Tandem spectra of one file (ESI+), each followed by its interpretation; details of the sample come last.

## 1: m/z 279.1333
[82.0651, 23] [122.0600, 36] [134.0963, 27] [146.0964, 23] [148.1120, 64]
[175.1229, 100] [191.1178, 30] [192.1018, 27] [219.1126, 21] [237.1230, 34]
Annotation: Ion formula probably C14H19N2O4+. Elutes at 9.4 min.
Peaks: 82.0651: C5H8N+ | 122.0600: C7H8NO+ | 134.0963: C9H12N+ | 146.0964: C10H12N+ | 148.1120: C10H14N+ | 175.1229: C11H15N2+ | 191.1178: C11H15N2O+ loss of C3H4O3 | 192.1018: C11H14NO2+ loss of C3H5NO2 | 219.1126: C12H15N2O2+ loss of C2H4O2 | 237.1230: C12H17N2O3+ loss of C2H2O

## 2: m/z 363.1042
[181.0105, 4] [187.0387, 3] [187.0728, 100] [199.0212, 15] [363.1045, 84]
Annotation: Likely formula C16H20O8 ([M+Na]+, ion C16H20NaO8+). Elutes at 9.4 min.
Peaks: 181.0105: C6H6NaO5+ | 187.0728: C10H12NaO2+ | 199.0212: C6H8NaO6+ | 363.1045: C16H20NaO8+ (precursor)

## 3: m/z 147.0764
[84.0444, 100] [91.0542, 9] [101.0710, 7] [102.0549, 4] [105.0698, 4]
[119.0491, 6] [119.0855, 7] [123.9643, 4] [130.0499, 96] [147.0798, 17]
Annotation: The ion is C5H11N2O3+. Elutes at 9.4 min.
Peaks: 84.0444: C4H6NO+ loss of CH5NO2 | 101.0710: C4H9N2O+ loss of CH2O2 | 130.0499: C5H8NO3+ loss of NH3

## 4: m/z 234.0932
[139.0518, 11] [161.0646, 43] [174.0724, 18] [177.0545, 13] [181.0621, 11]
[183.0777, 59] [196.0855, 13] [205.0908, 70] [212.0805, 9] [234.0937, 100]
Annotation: Unknown. Elutes at 9.4 min.

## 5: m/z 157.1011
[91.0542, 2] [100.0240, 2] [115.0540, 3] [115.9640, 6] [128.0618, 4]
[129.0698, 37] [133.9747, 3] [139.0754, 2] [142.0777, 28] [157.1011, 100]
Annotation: The ion is C12H13+. Elutes at 9.4 min.
Peaks: 91.0542: C7H7+ loss of C5H6 | 115.0540: C9H7+ loss of C3H6 | 128.0618: C10H8+• | 129.0698: C10H9+ loss of C2H4 | 142.0777: C11H10+• | 157.1011: C12H13+ (precursor)

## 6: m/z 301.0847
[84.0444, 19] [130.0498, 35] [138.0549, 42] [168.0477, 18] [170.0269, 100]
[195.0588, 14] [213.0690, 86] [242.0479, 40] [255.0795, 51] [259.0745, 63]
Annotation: Likely formula C12H16N2O5S ([M+H]+, ion C12H17N2O5S+). Class: Carboxylic acids and derivatives. Elutes at 9.4 min.
Peaks: 84.0444: C4H6NO+ | 130.0498: C5H8NO3+ | 138.0549: C7H8NO2+ | 168.0477: C8H10NOS+ | 170.0269: C7H8NO2S+ | 195.0588: C9H11N2OS+ | 213.0690: C9H13N2O2S+ loss of C3H4O3 | 242.0479: C10H12NO4S+ loss of C2H5NO | 255.0795: C11H15N2O3S+ loss of CH2O2 | 259.0745: C10H15N2O4S+ loss of C2H2O

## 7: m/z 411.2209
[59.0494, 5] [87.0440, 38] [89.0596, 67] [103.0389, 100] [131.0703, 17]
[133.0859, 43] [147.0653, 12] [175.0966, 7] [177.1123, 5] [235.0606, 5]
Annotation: Likely formula C18H34O10 ([M+H]+, ion C18H35O10+). Elutes at 9.5 min.
Possible structures for C18H34O10 [M+H]+ (probability): O=C1COCCOCCOCCOCCOCCOCCOCCOCCO1 (in silico) 15% | not listed 85%
Peaks: 59.0494: C3H7O+ | 87.0440: C4H7O2+ | 89.0596: C4H9O2+ | 103.0389: C4H7O3+ | 131.0703: C6H11O3+ | 133.0859: C6H13O3+ | 147.0653: C6H11O4+ | 175.0966: C8H15O4+ | 177.1123: C8H17O4+

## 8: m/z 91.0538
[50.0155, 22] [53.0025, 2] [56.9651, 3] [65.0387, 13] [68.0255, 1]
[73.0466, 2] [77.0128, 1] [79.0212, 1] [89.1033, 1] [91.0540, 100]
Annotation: The ion is C7H7+. Possibly formed in the source. Elutes at 9.5 min.
Peaks: 50.0155: C4H2+• | 65.0387: C5H5+ loss of C2H2 | 91.0540: C7H7+ (precursor)

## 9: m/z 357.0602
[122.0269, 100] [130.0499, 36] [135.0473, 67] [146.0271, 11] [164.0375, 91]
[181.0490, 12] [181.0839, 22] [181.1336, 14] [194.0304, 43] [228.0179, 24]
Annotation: Likely formula C11H20N2O5S3 ([M+H]+, ion C11H21N2O5S3+). Class: Carboxylic acids and derivatives. Elutes at 9.5 min.
Possible structures for C11H20N2O5S3 [M+H]+ (probability): CC(=O)NC(CSC(=S)NCCCCS(C)(=O)=O)C(=O)O (in silico) 16% | not listed 84%
Peaks: 122.0269: C3H8NO2S+ | 130.0499: C5H8NO3+ | 135.0473: C5H11O2S+ | 146.0271: C5H8NO2S+ | 164.0375: C5H10NO3S+ | 181.0490: C9H9O4+ | 181.1336: C10H17N2O+ | 194.0304: C6H12NO2S2+ | 228.0179: C6H14NO2S3+

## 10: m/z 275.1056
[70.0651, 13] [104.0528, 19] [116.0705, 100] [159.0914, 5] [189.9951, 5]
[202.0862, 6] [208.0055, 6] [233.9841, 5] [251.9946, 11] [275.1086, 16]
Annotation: Likely formula C11H18N2O4S ([M+H]+, ion C11H19N2O4S+). Class: Carboxylic acids and derivatives. Elutes at 9.5 min.
Possible structures for C11H18N2O4S [M+H]+ (probability): CSCCC(NC=O)C(=O)N1CCCC1C(=O)O (in silico) 23% | not listed 77%
Peaks: 70.0651: C4H8N+ | 104.0528: C4H10NS+ | 116.0705: C5H10NO2+ | 159.0914: C10H11N2+ | 275.1086: C11H19N2O4S+ (precursor)

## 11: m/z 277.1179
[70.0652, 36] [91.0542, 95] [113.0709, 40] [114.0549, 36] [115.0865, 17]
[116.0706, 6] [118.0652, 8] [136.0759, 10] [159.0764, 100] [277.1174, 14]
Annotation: The ion is C14H17N2O4+. Class: Carboxylic acids and derivatives. Elutes at 9.5 min.
Peaks: 70.0652: C4H8N+ | 91.0542: C7H7+ | 113.0709: C5H9N2O+ | 114.0549: C5H8NO2+ | 115.0865: C5H11N2O+ | 116.0706: C5H10NO2+ | 118.0652: C8H8N+ | 136.0759: C8H10NO+ | 159.0764: C6H11N2O3+ | 277.1174: C14H17N2O4+ (precursor)

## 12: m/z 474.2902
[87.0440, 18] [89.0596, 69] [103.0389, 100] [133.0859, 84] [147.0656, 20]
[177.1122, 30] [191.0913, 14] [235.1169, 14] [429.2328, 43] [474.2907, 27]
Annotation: Likely formula C20H40O11 ([M+NH4]+, ion C20H44NO11+). Elutes at 9.5 min.
Possible structures for C20H40O11 [M+NH4]+ (probability): CCOC(=O)COCCOCCOCCOCCOCCOCCOCCOCCO (in silico) 19% | not listed 81%
Peaks: 87.0440: C4H7O2+ | 89.0596: C4H9O2+ | 103.0389: C4H7O3+ | 133.0859: C6H13O3+ | 147.0656: C6H11O4+ | 177.1122: C8H17O4+ | 191.0913: C8H15O5+ | 235.1169: C10H19O6+ | 429.2328: C18H37O11+ loss of C2H7N | 474.2907: C20H44NO11+ (precursor)

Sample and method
Sample origin: Homo sapiens
This injection: treatment: nonsmokers; method: LC-MS/MS positive, data-dependent MS2 setting IE1; material: urine
Project: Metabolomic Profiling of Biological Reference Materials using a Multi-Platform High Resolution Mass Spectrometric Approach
